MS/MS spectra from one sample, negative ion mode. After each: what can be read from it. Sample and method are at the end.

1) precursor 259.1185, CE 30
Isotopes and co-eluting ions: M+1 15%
[59.0138,49] C2H3O2-
[87.0086,100] C3H3O3-
[99.0452,17] C5H7O2-
[111.0813,20] C7H11O-
[143.0710,19] C7H11O3-
[152.9394,14]
[259.1194,100] precursor
-> Ion formula C12H19O6-; adduct and structure open. Eluted at 6.7 min.

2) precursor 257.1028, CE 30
[59.0135,52] C2H3O2-
[85.8819,30]
[87.0088,60] C3H3O3-
[153.0922,42] C9H13O2-
[195.1020,33] C11H15O3- (CH2O3 lost)
[199.0613,43] C9H11O5- (C3H6O lost)
[213.1133,40] C11H17O4- (CO2 lost)
[257.1032,100] precursor
-> Ion formula C12H17O6-; adduct and structure open. Eluted at 6.7 min.

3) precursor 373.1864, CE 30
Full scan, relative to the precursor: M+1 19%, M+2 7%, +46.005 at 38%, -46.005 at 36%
[59.0137,100] C2H3O2-
[87.0089,22] C3H3O3-
[97.0657,17] C6H9O-
[135.0898,15]
[255.1176,20]
[373.1857,18] precursor
-> Ion formula C18H29O8-; adduct and structure open. Eluted at 6.7 min.

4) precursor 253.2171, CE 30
[97.0661,16] C6H9O-
[209.1541,75] C13H21O2- (C3H8 lost)
[216.9417,10]
[253.2175,100] precursor
-> Ion formula C16H29O2-; adduct and structure open. May be an in-source fragment. Eluted at 6.7 min.

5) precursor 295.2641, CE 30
[59.0135,11] C2H3O2-
[281.3036,11]
[295.2652,100] precursor
-> Ion formula C19H35O2-; adduct and structure open. Another ion of the same compound would help confirm this. Eluted at 6.7 min.

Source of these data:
Source: Caenorhabditis elegans
Mass spectrometer: Thermo Orbitrap ID-X Tribrid
Run details: medium: NGM plates with OP50, 51 mM NaCl; material: whole worms (day 1 adults); method: negative mode lipidomics, C18; genotype: osm-8(dr170) mutant; time: day 1 adult; chromatography: Reversed phase; Thermo Accucore Vanquish C18+ UHPLC (100 x 2.1mm, 1.5um)
Study: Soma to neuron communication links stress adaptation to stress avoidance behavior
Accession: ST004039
